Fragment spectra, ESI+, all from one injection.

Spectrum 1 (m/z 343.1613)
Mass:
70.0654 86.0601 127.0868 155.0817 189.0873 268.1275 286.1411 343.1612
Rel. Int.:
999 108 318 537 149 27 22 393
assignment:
[C4H8N+] [C4H8NO+] [C6H11N2O+] [C7H11N2O2+] [C7H13N2O4+] - - [precursor]
-> Ion C14H23N4O6+, likely [M+H]+ of C14H22N4O6; structure open. tR 1.5 min.
Possible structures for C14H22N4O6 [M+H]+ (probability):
  NCC(=O)N1CCCC1C(=O)N1CC(O)CC1C(=O)NCC(=O)O (in silico) 0.20
  not listed 0.80

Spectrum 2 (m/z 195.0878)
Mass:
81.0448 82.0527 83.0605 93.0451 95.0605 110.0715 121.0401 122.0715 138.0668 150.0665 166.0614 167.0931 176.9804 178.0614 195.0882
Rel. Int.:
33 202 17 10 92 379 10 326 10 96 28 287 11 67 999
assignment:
[C4H5N2+] - [C4H7N2+] - [C5H7N2+] [C5H8N3+ loss of C3H3NO2] - [C6H8N3+ loss of C2H3NO2] - [C7H8N3O+ loss of CH3NO] [C7H8N3O2+ loss of CH3N] [C7H11N4O+ loss of CO] - [C8H8N3O2+ loss of NH3] [precursor]
-> The ion is C8H11N4O2+. tR 1.3 min.

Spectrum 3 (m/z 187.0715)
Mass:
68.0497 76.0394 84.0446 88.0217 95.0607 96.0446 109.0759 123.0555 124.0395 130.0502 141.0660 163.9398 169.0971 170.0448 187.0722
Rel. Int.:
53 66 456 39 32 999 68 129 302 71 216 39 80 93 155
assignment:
[C4H6N+] [C2H6NO2+] [C4H6NO+] - - [C5H6NO+ loss of C2H5NO3] [C6H9N2+ loss of CH2O4] [C6H7N2O+ loss of CH2O2 + H2O] [C6H6NO2+ loss of CH5NO2] [C5H8NO3+ loss of C2H3NO] [C6H9N2O2+ loss of CH2O2] - - [C7H8NO4+ loss of NH3] [precursor]
-> The ion is C7H11N2O4+. tR 1.4 min.

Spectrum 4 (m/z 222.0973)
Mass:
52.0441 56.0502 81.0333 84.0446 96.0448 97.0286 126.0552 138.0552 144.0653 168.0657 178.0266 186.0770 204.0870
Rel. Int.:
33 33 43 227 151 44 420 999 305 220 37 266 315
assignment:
- [C3H6N+] [C5H5O+] [C4H6NO+] [C5H6NO+] [C5H5O2+] [C6H8NO2+ loss of C2H8O4] [C7H8NO2+ loss of CH8O4] [C6H10NO3+ loss of C2H6O3] [C8H10NO3+ loss of 3 H2O] - [C8H12NO4+ loss of 2 H2O] [C8H14NO5+ loss of H2O]
-> [M+H]+, C8H15NO6, CC(=O)NC1C(O)OC(CO)C(O)C1O, N-acetylglucosamine [level 2] Could also be N-Acetyl-D-Mannosamine (CC(O)=NC(C=O)C(O)C(O)C(O)CO). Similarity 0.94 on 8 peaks. tR 1.5 min.

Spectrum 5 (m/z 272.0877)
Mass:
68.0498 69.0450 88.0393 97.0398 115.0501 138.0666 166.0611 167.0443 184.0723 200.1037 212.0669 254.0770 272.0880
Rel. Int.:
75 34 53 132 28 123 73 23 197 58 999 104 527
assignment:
[C4H6N+] - [C3H6NO2+] [C4H5N2O+] - [C6H8N3O+] [C7H8N3O2+] - [C7H10N3O3+ loss of C3H4O3] [C8H14N3O3+ loss of C2O3] [C8H10N3O4+ loss of C2H4O2] [C10H12N3O5+ loss of H2O] [precursor]
-> Ion C10H14N3O6+, likely [M+H]+ of C10H13N3O6; structure open. tR 1.4 min.

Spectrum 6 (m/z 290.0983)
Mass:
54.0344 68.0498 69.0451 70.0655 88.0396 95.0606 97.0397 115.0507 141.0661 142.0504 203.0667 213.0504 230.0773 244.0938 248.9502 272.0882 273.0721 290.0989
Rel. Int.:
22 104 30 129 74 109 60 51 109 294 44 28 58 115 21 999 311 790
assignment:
- [C4H6N+] - [C4H8N+] [C3H6NO2+] [C5H7N2+] [C4H5N2O+] [C4H7N2O2+] [C6H9N2O2+] [C6H8NO3+] [C7H11N2O5+ loss of C3H5NO2] - [C8H12N3O5+ loss of C2H4O2] [C9H14N3O5+ loss of CH2O2] - [C10H14N3O6+ loss of H2O] [C10H13N2O7+ loss of NH3] [precursor]
-> The ion is C10H16N3O7+. tR 1.3 min.

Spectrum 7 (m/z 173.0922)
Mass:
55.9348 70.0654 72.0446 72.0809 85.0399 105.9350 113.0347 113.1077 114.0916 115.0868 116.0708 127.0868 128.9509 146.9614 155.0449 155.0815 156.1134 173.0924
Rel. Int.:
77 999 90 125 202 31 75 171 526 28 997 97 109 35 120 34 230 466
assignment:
- [C4H8N+] [C3H6NO+] [C4H10N+] [C3H5N2O+ loss of C4H8O2] - [C4H5N2O2+ loss of C3H8O] - [C6H12NO+ loss of CHNO2] - [C5H10NO2+ loss of C2H3NO] [C6H11N2O+ loss of CH2O2] - - - - - [precursor]
-> The ion is C7H13N2O3+. May be an in-source fragment. tR 1.5 min.

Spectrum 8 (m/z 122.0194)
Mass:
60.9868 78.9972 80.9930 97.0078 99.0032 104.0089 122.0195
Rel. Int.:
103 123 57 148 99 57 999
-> No annotation. tR 1.5 min.

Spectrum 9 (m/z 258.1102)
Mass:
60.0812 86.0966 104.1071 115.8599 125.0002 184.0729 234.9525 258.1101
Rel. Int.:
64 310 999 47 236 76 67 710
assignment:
[C3H10N+] [C5H12N+] [C5H14NO+] - [C2H6O4P+] [C5H15NO4P+ loss of C3H6O2] - [precursor]
-> Glycero-3-phosphocholine, C8H21NO6P, [M]+, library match (level 2). SMILES C[N+](C)(C)CCOP(=O)(O)OCC(O)CO Regioisomers cannot be ruled out by MS2. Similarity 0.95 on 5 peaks. tR 1.3 min.

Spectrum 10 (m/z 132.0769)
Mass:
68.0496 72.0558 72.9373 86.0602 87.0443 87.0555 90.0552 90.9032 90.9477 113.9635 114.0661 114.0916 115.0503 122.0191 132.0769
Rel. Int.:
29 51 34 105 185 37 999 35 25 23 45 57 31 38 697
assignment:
- - - - - [C3H7N2O+ loss of CH3NO] [C3H8NO2+ loss of CH2N2] - - - [C4H8N3O+ loss of H2O] - [C4H7N2O2+ loss of NH3] - [precursor]
-> Tentative: Creatine (C4H9N3O2, [M+H]+), CN(CC(=O)O)C(=N)N, or a close isomer. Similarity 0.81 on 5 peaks. tR 1.4 min.

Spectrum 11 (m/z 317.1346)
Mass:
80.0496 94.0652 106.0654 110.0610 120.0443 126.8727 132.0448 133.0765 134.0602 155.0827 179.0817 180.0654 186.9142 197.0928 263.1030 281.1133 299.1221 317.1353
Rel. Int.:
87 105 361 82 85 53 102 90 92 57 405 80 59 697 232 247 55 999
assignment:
[C5H6N+] [C6H8N+] [C7H8N+] [C6H8NO+] [C7H6NO+] - [C8H6NO+] [C8H9N2+] [C8H8NO+] [C7H11N2O2+] [C9H11N2O2+] [C9H10NO3+] - [C9H13N2O3+] [C13H15N2O4+ loss of 3 H2O] [C13H17N2O5+ loss of 2 H2O] - [precursor]
-> Ion C13H21N2O7+, likely [M+H]+ of C13H20N2O7; structure open. tR 1.5 min.

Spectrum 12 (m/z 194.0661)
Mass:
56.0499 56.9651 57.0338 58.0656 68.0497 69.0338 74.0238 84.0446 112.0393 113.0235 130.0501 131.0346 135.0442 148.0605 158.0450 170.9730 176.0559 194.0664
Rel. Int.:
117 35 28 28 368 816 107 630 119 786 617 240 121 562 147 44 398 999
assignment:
[C3H6N+] - - - [C4H6N+] [C4H5O+] [C2H4NO2+] [C4H6NO+] [C5H6NO2+ loss of CH6O4] [C5H5O3+ loss of CH7NO3] [C5H8NO3+ loss of CH2O2 + H2O] [C5H7O4+ loss of CH5NO2] - [C5H10NO4+ loss of CH2O2] [C6H8NO4+ loss of 2 H2O] - [C6H10NO5+ loss of H2O] [precursor]
-> Ion C6H12NO6+, likely [M+H]+ of C6H11NO6; structure open. tR 1.3 min.
Possible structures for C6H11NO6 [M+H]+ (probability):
  5-amino-2,3-dihydroxyhexanedioic acid, NC(CC(O)C(O)C(=O)O)C(=O)O 0.09
  2-amino-3,4-dihydroxyhexanedioic acid, NC(C(=O)O)C(O)C(O)CC(=O)O 0.09
  NC(C(=O)O)C(O)CC(O)C(=O)O (in silico) 0.07
  not listed 0.75

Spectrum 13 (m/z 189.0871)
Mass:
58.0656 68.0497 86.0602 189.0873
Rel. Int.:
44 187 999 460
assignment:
[C3H8N+] [C4H6N+] [C4H8NO+] [precursor]
-> Ion C7H13N2O4+, likely [M+H]+ of C7H12N2O4; structure open. tR 1.4 min.
Possible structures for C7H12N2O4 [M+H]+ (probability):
  O=C(O)CNC(=O)C1CC(O)CN1 0.46
  not listed 0.54

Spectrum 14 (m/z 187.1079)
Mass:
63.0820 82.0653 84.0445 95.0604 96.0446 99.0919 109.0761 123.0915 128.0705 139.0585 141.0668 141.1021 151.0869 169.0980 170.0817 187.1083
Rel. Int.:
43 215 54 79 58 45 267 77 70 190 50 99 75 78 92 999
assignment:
- [C5H8N+] [C4H6NO+] [C5H7N2+ loss of C3H8O3] [C5H6NO+ loss of C3H9NO2] [C5H11N2+ loss of C3H4O3] [C6H9N2+ loss of C2H6O3] [C7H11N2+ loss of CH2O2 + H2O] [C6H10NO2+ loss of C2H5NO] - [C6H9N2O2+ loss of C2H6O] [C7H13N2O+ loss of CH2O2] [C8H11N2O+ loss of 2 H2O] [C8H13N2O2+ loss of H2O] [C8H12NO3+ loss of NH3] [precursor]
-> The ion is C8H15N2O3+. tR 1.5 min.
Possible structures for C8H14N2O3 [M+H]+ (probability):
  2-acetamido-5-iminohexanoic acid, CC(=N)CCC(NC(C)=O)C(=O)O 0.16
  CC(=O)C(=N)CCCC(N)C(=O)O (in silico) 0.12
  2-acetamido-6-aminohex-4-enoic acid, CC(=O)NC(CC=CCN)C(=O)O 0.08
  not listed 0.64

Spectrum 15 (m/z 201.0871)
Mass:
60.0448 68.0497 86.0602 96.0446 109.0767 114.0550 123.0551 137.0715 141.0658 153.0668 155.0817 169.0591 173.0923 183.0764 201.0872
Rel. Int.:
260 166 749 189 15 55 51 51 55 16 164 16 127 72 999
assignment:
[C2H6NO+] [C4H6N+] [C4H8NO+] [C5H6NO+] - [C5H8NO2+ loss of C3H5NO2] [C6H7N2O+ loss of C2H6O3] [C7H9N2O+ loss of CH2O2 + H2O] [C6H9N2O2+ loss of C2H4O2] - [C7H11N2O2+ loss of CH2O2] - [C7H13N2O3+ loss of CO] [C8H11N2O3+ loss of H2O] [precursor]
-> Ion C8H13N2O4+, likely [M+H]+ of C8H12N2O4; structure open. Likely class: Carboxylic acids and derivatives. tR 1.5 min.
Possible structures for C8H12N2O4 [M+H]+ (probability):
  O=C1C(CO)N=C(O)C2CC(O)CN12 0.28
  O=C1NC(CO)C(=O)N2CCOCC12 0.05
  O=C1NC(CO)C(=O)N2CCC(O)C12 (in silico) 0.04
  not listed 0.63

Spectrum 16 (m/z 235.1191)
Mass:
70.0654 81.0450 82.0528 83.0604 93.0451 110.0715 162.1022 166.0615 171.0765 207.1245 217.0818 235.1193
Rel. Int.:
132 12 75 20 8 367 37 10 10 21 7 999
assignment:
[C4H8N+] [C4H5N2+] - [C4H7N2+] [C5H5N2+] [C5H8N3+] [C9H12N3+ loss of C2H3NO2] [C7H8N3O2+ loss of C4H7N] - [C10H15N4O+ loss of CO] - [precursor]
-> [M+H]+, C11H14N4O2, O=C1NC(Cc2cnc[nH]2)C(=O)N2CCCC12, Cyclo(his-pro) [level 2]. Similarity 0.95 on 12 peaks. tR 1.5 min.

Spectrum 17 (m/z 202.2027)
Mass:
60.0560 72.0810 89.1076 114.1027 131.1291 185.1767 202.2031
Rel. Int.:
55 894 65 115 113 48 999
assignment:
- [C4H10N+] [C4H13N2+] [C5H12N3+ loss of C4H12N2] [C5H15N4+ loss of C4H9N] [C9H21N4+ loss of NH3] [precursor]
-> Ion C9H24N5+, likely [M+H]+ of C9H23N5; structure open. tR 1.0 min.
Possible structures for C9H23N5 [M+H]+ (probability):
  NCCCCN=C(N)NCCCCN (in silico) 0.13
  N=C(N)N(CCCCN)CCCCN (in silico) 0.03
  not listed 0.84

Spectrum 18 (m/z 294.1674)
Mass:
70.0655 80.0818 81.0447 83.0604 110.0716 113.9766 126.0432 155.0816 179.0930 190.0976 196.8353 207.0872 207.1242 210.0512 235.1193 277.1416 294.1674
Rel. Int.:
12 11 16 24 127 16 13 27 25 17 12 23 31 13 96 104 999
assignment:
[C4H8N+] - [C4H5N2+] [C4H7N2+] [C5H8N3+] - [C5H6N2O2+•] [C7H11N2O2+] [C8H11N4O+] [C10H12N3O+] - [C9H11N4O2+ loss of C3H9N3] [C10H15N4O+ loss of C2H5N3O] - [C11H15N4O2+ loss of CH5N3] [C12H17N6O2+ loss of NH3] [precursor]
-> Ion C12H20N7O2+, likely [M+H]+ of C12H19N7O2; structure open. tR 1.1 min.

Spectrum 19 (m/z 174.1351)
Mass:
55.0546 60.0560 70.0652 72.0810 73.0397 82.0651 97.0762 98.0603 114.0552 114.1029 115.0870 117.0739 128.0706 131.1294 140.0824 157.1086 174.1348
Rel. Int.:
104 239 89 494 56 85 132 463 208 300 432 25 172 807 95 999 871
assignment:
- - [C4H8N+] [C4H10N+] [C2H5N2O+] - [C5H9N2+ loss of CH7N3O] - - [C5H12N3+ loss of CH4N2O] [C5H11N2O+ loss of CH5N3] - - [C5H15N4+ loss of HNCO] - [C6H13N4O+ loss of NH3] [precursor]
-> Ion C6H16N5O+, likely [M+H]+ of C6H15N5O; structure open. tR 1.5 min.
Possible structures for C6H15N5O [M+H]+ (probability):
  4-(diaminomethylideneamino)butylurea, N=C(N)NCCCCNC(N)=O (in silico) 0.20
  not listed 0.80

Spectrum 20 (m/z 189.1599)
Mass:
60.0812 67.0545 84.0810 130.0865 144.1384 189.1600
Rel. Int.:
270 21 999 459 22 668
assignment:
[C3H10N+] - [C5H10N+] [C6H12NO2+ loss of C3H9N] - [precursor]
-> The ion is C9H21N2O2+. Likely class: Carboxylic acids and derivatives. tR 1.2 min.

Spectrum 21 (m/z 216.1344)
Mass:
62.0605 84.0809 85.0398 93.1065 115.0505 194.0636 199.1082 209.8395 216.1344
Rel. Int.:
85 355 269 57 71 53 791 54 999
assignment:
[C2H8NO+] [C5H10N+] [C3H5N2O+] - [C4H7N2O2+] - [C9H15N2O3+ loss of NH3] - [precursor]
-> Ion C9H18N3O3+, likely [M+H]+ of C9H17N3O3; structure open. tR 1.3 min.

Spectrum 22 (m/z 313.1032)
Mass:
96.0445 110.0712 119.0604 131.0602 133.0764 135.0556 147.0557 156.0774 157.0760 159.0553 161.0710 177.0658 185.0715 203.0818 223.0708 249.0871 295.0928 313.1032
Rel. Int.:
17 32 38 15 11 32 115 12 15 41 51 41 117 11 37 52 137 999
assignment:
[C5H6NO+] - [C7H7N2+] [C8H7N2+] [C8H9N2+] [C7H7N2O+] [C8H7N2O+] - [C10H9N2+] [C9H7N2O+] [C9H9N2O+] [C9H9N2O2+] [C11H9N2O+] [C11H11N2O2+] [C10H11N2O4+ loss of C3H6O3] [C12H13N2O4+ loss of CH2O2 + H2O] [C13H15N2O6+ loss of H2O] [precursor]
-> Ion C13H17N2O7+, likely [M+H]+ of C13H16N2O7; structure open. tR 1.5 min.

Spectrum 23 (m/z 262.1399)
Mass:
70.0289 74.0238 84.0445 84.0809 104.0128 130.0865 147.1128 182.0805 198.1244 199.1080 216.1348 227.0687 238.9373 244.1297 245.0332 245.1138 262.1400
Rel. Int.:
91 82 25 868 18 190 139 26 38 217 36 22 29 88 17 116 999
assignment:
[C3H4NO+] [C2H4NO2+] - [C5H10N+] - [C6H12NO2+] [C6H15N2O2+] - [C9H16N3O2+ loss of CH2O2 + H2O] [C9H15N2O3+ loss of CH5NO2] [C9H18N3O3+ loss of CH2O2] - - [C10H18N3O4+ loss of H2O] - [C10H17N2O5+ loss of NH3] [precursor]
-> Ion C10H20N3O5+, likely [M+H]+ of C10H19N3O5; structure open. tR 1.3 min.
Possible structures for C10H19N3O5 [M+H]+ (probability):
  N6-beta-Aspartyllysine, NC(CCCCNC(=O)CC(N)C(=O)O)C(=O)O 0.14
  not listed 0.86

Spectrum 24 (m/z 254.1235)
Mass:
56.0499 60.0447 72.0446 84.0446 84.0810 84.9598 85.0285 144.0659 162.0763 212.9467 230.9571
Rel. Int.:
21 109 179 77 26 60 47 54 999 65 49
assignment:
- [C2H6NO+] [C3H6NO+] [C4H6NO+] - - [C4H5O2+] [C6H10NO3+] [C6H12NO4+ loss of C3H8O3] - -
-> Best ion formula, uncertain: C9H20NO7+. tR 1.3 min.

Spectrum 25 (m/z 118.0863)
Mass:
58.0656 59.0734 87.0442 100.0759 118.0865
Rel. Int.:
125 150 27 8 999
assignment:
[C3H8N+ loss of C2H4O2] - [C4H7O2+ loss of CH5N] [C5H10NO+ loss of H2O] [precursor]
-> The ion is C5H12NO2+. May be an in-source fragment. tR 1.4 min.

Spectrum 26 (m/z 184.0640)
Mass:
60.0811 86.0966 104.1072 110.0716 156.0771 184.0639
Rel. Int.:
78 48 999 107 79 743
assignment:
[C3H10N+] [C5H12N+ loss of H2O4S] [C5H14NO+ loss of SO3] - - [precursor]
-> The ion is C5H14NO4S+. tR 1.4 min.

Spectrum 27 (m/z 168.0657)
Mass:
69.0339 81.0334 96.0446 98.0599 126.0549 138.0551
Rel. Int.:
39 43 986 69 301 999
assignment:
- [C5H5O+ loss of C3H5NO2] [C5H6NO+ loss of C3H4O2] [C5H8NO+ loss of C3H2O2] [C6H8NO2+ loss of C2H2O] [C7H8NO2+ loss of CH2O]
-> The ion is C8H10NO3+. May be an in-source fragment. tR 1.5 min.

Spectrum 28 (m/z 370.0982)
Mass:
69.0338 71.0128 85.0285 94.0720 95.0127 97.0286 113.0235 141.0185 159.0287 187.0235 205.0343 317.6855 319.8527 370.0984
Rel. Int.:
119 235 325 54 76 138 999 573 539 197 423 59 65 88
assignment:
[C4H5O+] [C3H3O2+] [C4H5O2+] - [C5H3O2+] [C5H5O2+] [C5H5O3+] [C6H5O4+] [C6H7O5+] [C7H7O6+] [C7H9O7+] - - [precursor]
-> The ion is C12H20NO12+. tR 1.5 min.

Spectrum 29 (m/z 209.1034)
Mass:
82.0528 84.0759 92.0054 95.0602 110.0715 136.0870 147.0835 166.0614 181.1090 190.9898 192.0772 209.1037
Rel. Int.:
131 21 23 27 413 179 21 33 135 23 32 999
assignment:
- - - [C5H7N2+] [C5H8N3+ loss of C4H5NO2] [C7H10N3+ loss of C2H3NO2] - [C7H8N3O2+ loss of C2H5N] [C8H13N4O+ loss of CO] - [C9H10N3O2+ loss of NH3] [precursor]
-> The ion is C9H13N4O2+. Likely class: Carboxylic acids and derivatives. tR 1.4 min.

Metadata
Organism or sample type: Camellia sinensis
Instrument: Thermo Q-Exactive Focus
Run details: material: dark tea leaves
Project: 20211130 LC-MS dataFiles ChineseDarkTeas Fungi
Tags: Chinese dark teas, fungi
